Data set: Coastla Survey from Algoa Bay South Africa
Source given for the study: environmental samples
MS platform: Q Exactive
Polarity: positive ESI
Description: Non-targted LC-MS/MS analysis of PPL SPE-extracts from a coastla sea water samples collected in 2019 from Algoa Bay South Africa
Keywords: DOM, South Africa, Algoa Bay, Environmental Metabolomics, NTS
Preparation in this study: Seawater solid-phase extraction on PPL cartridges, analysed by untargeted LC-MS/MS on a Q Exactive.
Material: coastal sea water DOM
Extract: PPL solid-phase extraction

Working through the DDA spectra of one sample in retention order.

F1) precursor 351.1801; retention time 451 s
93.070 35 C7H9+
95.086 51 C7H11+
107.086 44 C8H11+
109.065 37 C7H9O+
119.086 44 C9H11+
121.101 43
123.081 35
133.101 49
135.080 39
145.101 39
149.096 34 C10H13O+
159.117 42 C12H15+ (loss of C7H12O6)
161.096 39
171.116 38 C13H15+ (loss of C6H12O6)
175.112 36 C12H15O+ (loss of C7H12O5)
231.138 44 C15H19O2+ (loss of C4H8O4)
245.153 41 C16H21O2+ (loss of C3H6O4)
255.138 36 C17H19O2+ (loss of C2H8O4)
273.149 59 C17H21O3+ (loss of C2H6O3)
287.164 61 C18H23O3+ (loss of CH2O2 + H2O)
291.159 40 C17H23O4+ (loss of C2H4O2)
305.175 60 C18H25O4+ (loss of CH2O2)
315.159 51 C19H23O4+ (loss of 2 H2O)
315.196 48
319.154 35 C18H23O5+ (loss of CH4O)
333.170 97 C19H25O5+ (loss of H2O)
333.206 52
351.179 100 C19H27O6+ (precursor)
Identity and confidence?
C19H27O6+; most likely C19H26O6 as [M+H]+. No structure assigned. Confidence 0.88.

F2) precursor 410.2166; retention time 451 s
95.086 21 C7H11+
107.086 21 C8H11+
109.065 20 C7H9O+
121.101 19
145.101 18
157.101 17 C12H13+
161.096 17
187.112 17 C13H15O+
269.154 27 C18H21O2+ (loss of C3H11NO5)
283.169 17 C19H23O2+ (loss of C2H9NO5)
287.164 25 C18H23O3+ (loss of C3H9NO4)
297.149 25 C19H21O3+ (loss of C2H11NO4)
301.180 19 C19H25O3+ (loss of C2H7NO4)
311.164 19 C20H23O3+ (loss of CH9NO4)
315.159 35 C19H23O4+ (loss of C2H9NO3)
329.174 45 C20H25O4+ (loss of CH7NO3)
333.169 23 C19H25O5+ (loss of C2H7NO2)
343.154 24 C20H23O5+ (loss of CH9NO2)
347.148 17 C19H23O6+ (loss of C2H9NO)
347.185 48 C20H27O5+ (loss of CH5NO2)
357.169 43 C21H25O5+ (loss of 2 H2O + NH3)
357.207 22
361.164 38 C20H25O6+ (loss of CH7NO)
375.141 20
375.180 100 C21H27O6+ (loss of H2O + NH3)
375.218 24
393.152 21
393.191 58 C21H29O7+ (loss of NH3)
Which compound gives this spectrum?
C21H32NO7+; most likely C21H28O7 as [M+NH4]+. No structure assigned. Confidence 0.99.

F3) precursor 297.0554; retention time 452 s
81.045 4 C4H5N2+
95.086 3 C7H11+
107.086 4 C8H11+ (loss of C6H4Cl2N2O)
109.076 9 C6H9N2+ (loss of C8H6Cl2O)
119.086 3 C9H11+ (loss of C5H4Cl2N2O)
121.101 4
123.081 3
133.101 3
145.101 4
149.096 3 C10H13O+ (loss of C4H2Cl2N2)
158.976 39 C7H5Cl2+ (loss of C7H10N2O)
159.117 5 C12H15+ (loss of C2Cl2N2O)
172.992 9 C8H7Cl2+ (loss of C6H8N2O)
173.133 4
176.039 13 C11H9Cl+•
177.127 3
200.987 21 C9H7Cl2O+ (loss of C5H8N2)
201.127 4
205.122 4
219.138 8
233.153 5
237.148 6
247.133 5
255.008 17 C11H9Cl2N2O+ (loss of C3H6)
261.148 5
265.143 3
279.160 6
297.055 100 C14H15Cl2N2O+ (precursor)
Identity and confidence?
[M+H]+ of C14H14Cl2N2O: imazalil, C=CCOC(Cn1ccnc1)c1ccc(Cl)cc1Cl, or an isomer much like it. Class: Benzene and substituted derivatives. Confidence 1.00.
Chance of each structure for C14H14Cl2N2O [M+H]+: imazalil, C=CCOC(Cn1ccnc1)c1ccc(Cl)cc1Cl 0.25 | other 0.75

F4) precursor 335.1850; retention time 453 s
95.086 25 C7H11+
107.086 31 C8H11+
109.065 24 C7H9O+
119.086 27 C9H11+
121.101 28
123.081 25
133.101 25
135.080 25
145.101 28
159.117 25 C12H15+ (loss of C7H12O5)
173.096 24
173.133 23 C13H17+ (loss of C6H10O5)
187.112 26 C13H15O+ (loss of C6H12O4)
215.106 26 C14H15O2+ (loss of C5H12O3)
229.122 30 C15H17O2+ (loss of C4H10O3)
229.158 24 C16H21O+ (loss of C3H6O4)
243.138 26 C16H19O2+ (loss of C3H8O3)
257.118 26 C16H17O3+ (loss of C3H10O2)
257.154 32 C17H21O2+ (loss of C2H6O3)
271.170 46 C18H23O2+ (loss of CH2O2 + H2O)
275.164 27 C17H23O3+ (loss of C2H4O2)
289.144 25 C17H21O4+ (loss of C2H6O)
289.180 42 C18H25O3+ (loss of CH2O2)
299.164 43 C19H23O3+ (loss of 2 H2O)
303.160 23 C18H23O4+ (loss of CH4O)
317.139 25
317.175 77 C19H25O4+ (loss of H2O)
335.185 100 C19H27O5+ (precursor)
Which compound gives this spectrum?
The ion is C19H27O5+. Confidence 1.00.

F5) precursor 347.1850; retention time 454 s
81.071 15 C6H9+
105.070 15 C8H9+
107.086 18 C8H11+
109.065 17 C7H9O+
119.086 19 C9H11+
121.101 15
133.101 16
135.080 19
145.101 16
149.096 17 C10H13O+ (loss of C10H14O4)
159.117 16 C12H15+ (loss of C8H12O5)
161.096 16
171.117 18 C13H15+ (loss of C7H12O5)
173.096 16
213.127 15 C15H17O+ (loss of C5H10O4)
227.143 16 C16H19O+ (loss of C4H8O4)
241.122 17 C16H17O2+ (loss of C4H10O3)
241.159 17 C17H21O+ (loss of C3H6O4)
255.138 18 C17H19O2+ (loss of C3H8O3)
269.154 22 C18H21O2+ (loss of C2H6O3)
283.170 36 C19H23O2+ (loss of CH2O2 + H2O)
287.130 16
287.165 21 C18H23O3+ (loss of C2H4O2)
301.180 40 C19H25O3+ (loss of CH2O2)
311.164 29 C20H23O3+ (loss of 2 H2O)
329.139 24
329.175 80 C20H25O4+ (loss of H2O)
347.185 100 C20H27O5+ (precursor)
Which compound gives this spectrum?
The ion is C20H27O5+. Confidence 1.00.

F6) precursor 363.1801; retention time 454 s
95.086 20 C7H11+
107.086 22 C8H11+
109.065 21 C7H9O+
119.086 20 C9H11+
123.081 22
133.101 19
135.080 19
145.101 22
149.096 17 C10H13O+
173.096 19
175.112 17 C12H15O+ (loss of C8H12O5)
187.112 20 C13H15O+ (loss of C7H12O5)
203.002 23
215.107 18 C14H15O2+ (loss of C6H12O4)
229.122 17 C15H17O2+ (loss of C5H10O4)
243.138 23 C16H19O2+ (loss of C4H8O4)
257.154 23 C17H21O2+ (loss of C3H6O4)
271.170 21 C18H23O2+ (loss of C2H4O4)
285.149 30 C18H21O3+ (loss of C2H6O3)
299.165 34 C19H23O3+ (loss of CH2O2 + H2O)
303.160 24 C18H23O4+ (loss of C2H4O2)
317.175 35 C19H25O4+ (loss of CH2O2)
327.159 26 C20H23O4+ (loss of 2 H2O)
327.196 19
331.155 18 C19H23O5+ (loss of CH4O)
345.170 56 C20H25O5+ (loss of H2O)
345.207 33
363.179 100 C20H27O6+ (precursor)
What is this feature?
The ion is C20H27O6+. Confidence 1.00.

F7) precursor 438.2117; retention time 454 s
95.086 33 C7H11+
107.086 32 C8H11+
109.102 26 C8H13+
119.086 33 C9H11+
121.101 34
123.081 27
133.101 26
135.081 30
149.096 29 C10H13O+
159.117 28 C12H15+
173.096 26
175.112 29 C12H15O+
297.149 27 C19H21O3+ (loss of C3H11NO5)
315.159 35 C19H23O4+ (loss of C3H9NO4)
329.175 32 C20H25O4+ (loss of C2H7NO4)
339.196 28
343.154 40 C20H23O5+ (loss of C2H9NO3)
357.169 50 C21H25O5+ (loss of CH7NO3)
357.206 48
361.162 31
375.180 74 C21H27O6+ (loss of CH5NO2)
375.219 33
385.163 35
385.201 56
389.157 38
403.174 100 C22H27O7+ (loss of H2O + NH3)
403.213 78
421.182 87
Best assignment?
C22H32NO8+; most likely C22H28O8 as [M+NH4]+. No structure assigned. Confidence 0.94.

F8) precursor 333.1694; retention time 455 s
95.086 16 C7H11+
107.086 17 C8H11+
109.065 18 C7H9O+
119.086 23 C9H11+
123.081 17
133.101 18
135.081 19
145.101 19
157.101 20 C12H13+ (loss of C7H12O5)
159.117 18 C12H15+ (loss of C7H10O5)
161.096 19
171.117 17 C13H15+ (loss of C6H10O5)
187.112 17 C13H15O+ (loss of C6H10O4)
199.112 17 C14H15O+ (loss of C5H10O4)
213.128 20 C15H17O+ (loss of C4H8O4)
227.143 27 C16H19O+ (loss of C3H6O4)
241.122 16 C16H17O2+ (loss of C3H8O3)
241.159 17 C17H21O+ (loss of C2H4O4)
255.138 26 C17H19O2+ (loss of C2H6O3)
269.154 29 C18H21O2+ (loss of CH2O2 + H2O)
269.190 17
273.149 29 C17H21O3+ (loss of C2H4O2)
287.164 37 C18H23O3+ (loss of CH2O2)
297.149 19 C19H21O3+ (loss of 2 H2O)
297.185 24
315.159 56 C19H23O4+ (loss of H2O)
315.196 39
333.169 100 C19H25O5+ (precursor)
Identity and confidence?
The ion is C19H25O5+. Confidence 1.00.

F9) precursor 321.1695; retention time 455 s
95.086 18 C7H11+
107.086 23 C8H11+
109.065 22 C7H9O+
119.086 23 C9H11+
121.101 20
123.081 23
133.101 23
135.080 19
145.101 25
157.101 20 C12H13+ (loss of C6H12O5)
159.117 22 C12H15+ (loss of C6H10O5)
173.096 22
173.132 19 C13H17+ (loss of C5H8O5)
187.112 20 C13H15O+ (loss of C5H10O4)
201.127 24 C14H17O+ (loss of C4H8O4)
205.123 18 C13H17O2+ (loss of C5H8O3)
215.143 28 C15H19O+ (loss of C3H6O4)
229.123 21 C15H17O2+ (loss of C3H8O3)
229.159 23 C16H21O+ (loss of C2H4O4)
243.138 39 C16H19O2+ (loss of C2H6O3)
257.154 43 C17H21O2+ (loss of CH2O2 + H2O)
261.148 33 C16H21O3+ (loss of C2H4O2)
275.164 41 C17H23O3+ (loss of CH2O2)
285.148 25 C18H21O3+ (loss of 2 H2O)
289.144 19 C17H21O4+ (loss of CH4O)
303.159 64 C18H23O4+ (loss of H2O)
303.195 28
321.169 100 C18H25O5+ (precursor)
Identity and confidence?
The ion is C18H25O5+. Confidence 1.00.

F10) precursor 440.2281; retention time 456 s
95.086 28 C7H11+
107.086 33 C8H11+
109.065 30 C7H9O+
119.086 29 C9H11+
121.101 25
123.081 30
133.101 27
135.080 25
145.101 26
149.096 26 C10H13O+
165.091 29 C10H13O2+
177.091 24 C11H13O2+
229.143 42 C12H21O4+
285.149 26
299.164 31 C19H23O3+ (loss of C3H11NO5)
327.158 33 C20H23O4+ (loss of C2H11NO4)
341.174 26 C21H25O4+ (loss of CH9NO4)
345.170 42 C20H25O5+ (loss of C2H9NO3)
359.185 49 C21H27O5+ (loss of CH7NO3)
363.181 24 C20H27O6+ (loss of C2H7NO2)
373.164 34 C21H25O6+ (loss of CH9NO2)
377.196 50 C21H29O6+ (loss of CH5NO2)
387.179 58 C22H27O6+ (loss of 2 H2O + NH3)
387.218 29
391.176 43 C21H27O7+ (loss of CH7NO)
405.150 28
405.190 100 C22H29O7+ (loss of H2O + NH3)
423.204 54
What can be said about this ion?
C22H34NO8+; most likely C22H30O8 as [M+NH4]+. No structure assigned. Confidence 0.96.

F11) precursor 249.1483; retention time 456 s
95.050 12 C6H7O+ (loss of C9H14O2)
105.070 11 C8H9+ (loss of C7H12O3)
107.086 11 C8H11+ (loss of C7H10O3)
119.086 16 C9H11+ (loss of C6H10O3)
133.101 15
143.085 10 C11H11+ (loss of C4H10O3)
145.101 13
147.080 13 C10H11O+ (loss of C5H10O2)
147.117 11 C11H15+ (loss of C4H6O3)
157.101 10 C12H13+ (loss of C3H8O3)
159.117 9 C12H15+ (loss of C3H6O3)
161.096 16
161.133 13 C12H17+ (loss of C3H4O3)
171.117 10 C13H15+ (loss of C2H6O3)
173.096 9
175.075 11 C11H11O2+ (loss of C4H10O)
175.112 15 C12H15O+ (loss of C3H6O2)
175.148 10 C13H19+ (loss of C2H2O3)
185.132 17 C14H17+ (loss of CH2O2 + H2O)
189.091 17 C12H13O2+ (loss of C3H8O)
189.127 27 C13H17O+ (loss of C2H4O2)
203.107 11 C13H15O2+ (loss of C2H6O)
203.143 33 C14H19O+ (loss of CH2O2)
207.138 8 C13H19O2+ (loss of C2H2O)
213.127 11 C15H17O+ (loss of 2 H2O)
231.103 11
231.138 52 C15H19O2+ (loss of H2O)
249.148 100 C15H21O3+ (precursor)
Best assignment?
C15H21O3+; most likely C15H20O3 as [M+H]+. No structure assigned. Class: Prenol lipids. Confidence 0.81.

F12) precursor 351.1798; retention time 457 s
95.086 38 C7H11+
107.086 47 C8H11+
109.065 38 C7H9O+
119.086 40 C9H11+
121.101 43
123.081 38
133.101 34
135.080 37
145.101 34
157.101 32 C12H13+ (loss of C7H14O6)
159.117 38 C12H15+ (loss of C7H12O6)
171.117 34 C13H15+ (loss of C6H12O6)
189.127 32 C13H17O+ (loss of C6H10O5)
227.143 35 C16H19O+ (loss of C3H8O5)
231.138 42 C15H19O2+ (loss of C4H8O4)
245.154 40 C16H21O2+ (loss of C3H6O4)
255.137 32 C17H19O2+ (loss of C2H8O4)
269.154 32 C18H21O2+ (loss of CH6O4)
273.148 48 C17H21O3+ (loss of C2H6O3)
287.164 57 C18H23O3+ (loss of CH2O2 + H2O)
291.159 34 C17H23O4+ (loss of C2H4O2)
301.143 33 C18H21O4+ (loss of CH6O2)
305.175 43 C18H25O4+ (loss of CH2O2)
315.159 49 C19H23O4+ (loss of 2 H2O)
315.196 48
333.169 78 C19H25O5+ (loss of H2O)
333.206 45
351.179 100 C19H27O6+ (precursor)
Which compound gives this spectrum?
C19H27O6+; most likely C19H26O6 as [M+H]+. No structure assigned. Confidence 0.89.

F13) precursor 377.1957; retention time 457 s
93.071 18 C7H9+
95.086 20 C7H11+
105.070 22 C8H9+
107.086 27 C8H11+
109.065 22 C7H9O+
109.102 21 C8H13+
119.086 26 C9H11+
121.101 24
123.081 25
133.101 28
135.081 23
145.101 22
149.096 26 C10H13O+
159.117 22 C12H15+
161.096 24
171.117 19 C13H15+
173.096 23
187.112 18 C13H15O+ (loss of C8H14O5)
239.144 19 C17H19O+ (loss of C4H10O5)
271.169 20 C18H23O2+ (loss of C3H6O4)
299.164 28 C19H23O3+ (loss of C2H6O3)
313.180 30 C20H25O3+ (loss of CH2O2 + H2O)
331.191 24 C20H27O4+ (loss of CH2O2)
341.174 29 C21H25O4+ (loss of 2 H2O)
345.170 23 C20H25O5+ (loss of CH4O)
359.148 22
359.185 44 C21H27O5+ (loss of H2O)
377.195 100 C21H29O6+ (precursor)
What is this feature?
The ion is C21H29O6+. Class: Prenol lipids. Confidence 1.00.

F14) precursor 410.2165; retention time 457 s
95.086 23 C7H11+
107.086 26 C8H11+
119.086 23 C9H11+
121.101 26
123.081 19
133.101 21
145.101 22
173.096 23
187.112 19 C13H15O+
255.138 19
269.154 26 C18H21O2+ (loss of C3H11NO5)
273.149 19 C17H21O3+ (loss of C4H11NO4)
287.164 27 C18H23O3+ (loss of C3H9NO4)
297.148 22 C19H21O3+ (loss of C2H11NO4)
301.143 21 C18H21O4+ (loss of C3H11NO3)
315.159 42 C19H23O4+ (loss of C2H9NO3)
329.174 52 C20H25O4+ (loss of CH7NO3)
333.169 28 C19H25O5+ (loss of C2H7NO2)
343.154 31 C20H23O5+ (loss of CH9NO2)
347.148 20
347.186 60 C20H27O5+ (loss of CH5NO2)
357.169 43 C21H25O5+ (loss of 2 H2O + NH3)
357.207 33
361.165 48 C20H25O6+ (loss of CH7NO)
375.141 19
375.180 100 C21H27O6+ (loss of H2O + NH3)
375.218 32
393.191 68 C21H29O7+ (loss of NH3)
Identity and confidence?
C21H32NO7+; most likely C21H28O7 as [M+NH4]+. No structure assigned. Confidence 0.99.

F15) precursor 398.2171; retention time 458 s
95.086 17 C7H11+
107.086 17 C8H11+
109.101 16 C8H13+
119.086 19 C9H11+
121.101 16
133.101 16
135.081 17
175.112 16 C12H15O+
243.138 16
257.153 23 C17H21O2+ (loss of C3H11NO5)
271.167 16
275.164 19 C17H23O3+ (loss of C3H9NO4)
285.148 27 C18H21O3+ (loss of C2H11NO4)
289.143 16 C17H21O4+ (loss of C3H11NO3)
299.164 20 C19H23O3+ (loss of CH9NO4)
303.159 37 C18H23O4+ (loss of C2H9NO3)
317.174 46 C19H25O4+ (loss of CH7NO3)
321.169 24 C18H25O5+ (loss of C2H7NO2)
331.154 25 C19H23O5+ (loss of CH9NO2)
335.148 17 C18H23O6+ (loss of C2H9NO)
335.185 49 C19H27O5+ (loss of CH5NO2)
345.169 48 C20H25O5+ (loss of 2 H2O + NH3)
345.207 19
349.165 39 C19H25O6+ (loss of CH7NO)
363.142 19
363.180 100 C20H27O6+ (loss of H2O + NH3)
381.152 19
381.191 44 C20H29O7+ (loss of NH3)
Which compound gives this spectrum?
C20H32NO7+; most likely C20H28O7 as [M+NH4]+. No structure assigned. Confidence 0.98.

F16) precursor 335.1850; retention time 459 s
95.086 28 C7H11+
105.070 23 C8H9+
107.086 32 C8H11+
109.065 28 C7H9O+
119.086 27 C9H11+
121.101 26
123.081 30
133.101 27
135.080 26
145.101 24
159.117 28 C12H15+ (loss of C7H12O5)
171.117 25 C13H15+ (loss of C6H12O5)
173.096 29
187.112 27 C13H15O+ (loss of C6H12O4)
201.128 24 C14H17O+ (loss of C5H10O4)
229.123 27 C15H17O2+ (loss of C4H10O3)
229.159 31 C16H21O+ (loss of C3H6O4)
243.138 27 C16H19O2+ (loss of C3H8O3)
257.154 37 C17H21O2+ (loss of C2H6O3)
271.170 49 C18H23O2+ (loss of CH2O2 + H2O)
275.128 23 C16H19O4+ (loss of C3H8O)
275.164 27 C17H23O3+ (loss of C2H4O2)
289.180 54 C18H25O3+ (loss of CH2O2)
299.164 37 C19H23O3+ (loss of 2 H2O)
317.138 31
317.175 78 C19H25O4+ (loss of H2O)
317.211 24
335.185 100 C19H27O5+ (precursor)
Which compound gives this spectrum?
The ion is C19H27O5+. Confidence 1.00.

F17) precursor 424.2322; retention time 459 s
95.086 23 C7H11+
107.086 28 C8H11+
109.065 22 C7H9O+
119.086 23 C9H11+
121.102 23
145.101 23
269.153 23
283.133 22
301.180 27 C19H25O3+ (loss of C3H9NO4)
311.164 26 C20H23O3+ (loss of C2H11NO4)
315.159 23 C19H23O4+ (loss of C3H11NO3)
325.180 30 C21H25O3+ (loss of CH9NO4)
329.137 27
329.175 32 C20H25O4+ (loss of C2H9NO3)
343.153 34 C20H23O5+ (loss of C2H11NO2)
343.191 46 C21H27O4+ (loss of CH7NO3)
347.149 24 C19H23O6+ (loss of C3H11NO)
347.186 25 C20H27O5+ (loss of C2H7NO2)
357.170 22 C21H25O5+ (loss of CH9NO2)
361.163 35
361.201 44 C21H29O5+ (loss of CH5NO2)
371.185 51 C22H27O5+ (loss of 2 H2O + NH3)
375.138 22
375.183 29
389.157 43
389.196 100 C22H29O6+ (loss of H2O + NH3)
407.168 56
407.207 52 C22H31O7+ (loss of NH3)
Annotation?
C22H34NO7+; most likely C22H30O7 as [M+NH4]+. No structure assigned. Confidence 0.95.

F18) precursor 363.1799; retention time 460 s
95.086 19 C7H11+
107.086 22 C8H11+
119.086 20 C9H11+
121.101 21
133.101 20
145.101 20
149.096 19 C10H13O+
157.101 18 C12H13+
159.117 18 C12H15+
161.096 18
171.117 21 C13H15+ (loss of C7H12O6)
189.091 18 C12H13O2+ (loss of C8H14O4)
203.003 51
229.122 20 C15H17O2+ (loss of C5H10O4)
236.998 19
243.138 19 C16H19O2+ (loss of C4H8O4)
257.154 25 C17H21O2+ (loss of C3H6O4)
271.169 23 C18H23O2+ (loss of C2H4O4)
285.149 29 C18H21O3+ (loss of C2H6O3)
285.184 18 C19H25O2+ (loss of CH2O4)
299.164 36 C19H23O3+ (loss of CH2O2 + H2O)
303.159 25 C18H23O4+ (loss of C2H4O2)
317.175 38 C19H25O4+ (loss of CH2O2)
327.159 23 C20H23O4+ (loss of 2 H2O)
331.154 18 C19H23O5+ (loss of CH4O)
345.169 59 C20H25O5+ (loss of H2O)
345.207 28
363.179 100 C20H27O6+ (precursor)
Best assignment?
C20H27O6+; most likely C20H26O6 as [M+H]+. No structure assigned. Confidence 0.92.

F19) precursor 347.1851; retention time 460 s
95.086 16 C7H11+
105.070 16 C8H9+
107.086 19 C8H11+
119.086 20 C9H11+
121.101 15
123.081 17
133.101 15
135.080 21
145.101 17
149.096 15 C10H13O+ (loss of C10H14O4)
157.101 17 C12H13+ (loss of C8H14O5)
173.096 18
187.112 16 C13H15O+ (loss of C7H12O4)
199.112 17 C14H15O+ (loss of C6H12O4)
227.107 17 C15H15O2+ (loss of C5H12O3)
241.122 18 C16H17O2+ (loss of C4H10O3)
241.158 16 C17H21O+ (loss of C3H6O4)
255.138 16 C17H19O2+ (loss of C3H8O3)
255.175 15 C18H23O+ (loss of C2H4O4)
269.154 23 C18H21O2+ (loss of C2H6O3)
283.169 37 C19H23O2+ (loss of CH2O2 + H2O)
287.165 19 C18H23O3+ (loss of C2H4O2)
301.144 16 C18H21O4+ (loss of C2H6O)
301.180 35 C19H25O3+ (loss of CH2O2)
311.165 23 C20H23O3+ (loss of 2 H2O)
329.139 19
329.175 69 C20H25O4+ (loss of H2O)
347.185 100 C20H27O5+ (precursor)
What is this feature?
The ion is C20H27O5+. Confidence 1.00.

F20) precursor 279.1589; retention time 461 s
105.070 11 C8H9+ (loss of C8H14O4)
107.086 12 C8H11+ (loss of C8H12O4)
119.086 15 C9H11+ (loss of C7H12O4)
121.101 11
131.086 12 C10H11+ (loss of C6H12O4)
133.101 14
145.101 17
147.117 11 C11H15+ (loss of C5H8O4)
159.080 12 C11H11O+ (loss of C5H12O3)
159.117 17 C12H15+ (loss of C4H8O4)
163.075 11 C10H11O2+ (loss of C6H12O2)
163.112 11 C11H15O+ (loss of C5H8O3)
173.096 14
173.132 20 C13H17+ (loss of C3H6O4)
177.091 15 C11H13O2+ (loss of C5H10O2)
187.112 13 C13H15O+ (loss of C3H8O3)
187.148 14 C14H19+ (loss of C2H4O4)
201.127 20 C14H17O+ (loss of C2H6O3)
205.122 12 C13H17O2+ (loss of C3H6O2)
215.143 20 C15H19O+ (loss of CH2O2 + H2O)
219.102 13 C13H15O3+ (loss of C3H8O)
219.138 29 C14H19O2+ (loss of C2H4O2)
229.122 12 C15H17O2+ (loss of CH6O2)
233.153 100 C15H21O2+ (loss of CH2O2)
243.138 16 C16H19O2+ (loss of 2 H2O)
247.133 16 C15H19O3+ (loss of CH4O)
261.148 76 C16H21O3+ (loss of H2O)
279.159 47 C16H23O4+ (precursor)
Annotation?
C16H23O4+; most likely C16H22O4 as [M+H]+. No structure assigned. Confidence 0.90.

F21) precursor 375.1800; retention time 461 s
81.071 11 C6H9+
95.086 13 C7H11+
105.070 13 C8H9+
107.086 18 C8H11+
109.065 13 C7H9O+
119.086 18 C9H11+
121.101 12
123.081 15
135.081 15
145.101 14
149.096 12 C10H13O+
159.117 12 C12H15+
161.096 12
173.096 13
187.112 13 C13H15O+ (loss of C8H12O5)
213.127 11 C15H17O+ (loss of C6H10O5)
255.138 12 C17H19O2+ (loss of C4H8O4)
269.154 13 C18H21O2+ (loss of C3H6O4)
297.149 16 C19H21O3+ (loss of C2H6O3)
311.165 12 C20H23O3+ (loss of CH2O2 + H2O)
311.201 12
315.160 15 C19H23O4+ (loss of C2H4O2)
329.175 16 C20H25O4+ (loss of CH2O2)
329.212 11
339.193 11
357.170 29 C21H25O5+ (loss of H2O)
357.207 20
375.179 100 C21H27O6+ (precursor)
What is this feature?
The ion is C21H27O6+. Confidence 1.00.

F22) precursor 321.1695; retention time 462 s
95.086 20 C7H11+
107.086 23 C8H11+
109.065 19 C7H9O+
119.086 23 C9H11+
121.101 23
123.080 20
133.101 21
135.081 22
145.101 22
157.101 20 C12H13+ (loss of C6H12O5)
159.117 24 C12H15+ (loss of C6H10O5)
161.096 22
173.096 22
175.112 19 C12H15O+ (loss of C6H10O4)
187.112 21 C13H15O+ (loss of C5H10O4)
201.128 20 C14H17O+ (loss of C4H8O4)
215.107 20 C14H15O2+ (loss of C4H10O3)
215.143 29 C15H19O+ (loss of C3H6O4)
229.122 22 C15H17O2+ (loss of C3H8O3)
243.138 37 C16H19O2+ (loss of C2H6O3)
257.154 37 C17H21O2+ (loss of CH2O2 + H2O)
261.149 37 C16H21O3+ (loss of C2H4O2)
275.164 43 C17H23O3+ (loss of CH2O2)
285.149 28 C18H21O3+ (loss of 2 H2O)
289.144 20 C17H21O4+ (loss of CH4O)
303.159 84 C18H23O4+ (loss of H2O)
303.195 25
321.169 100 C18H25O5+ (precursor)
Best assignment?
The ion is C18H25O5+. Confidence 1.00.
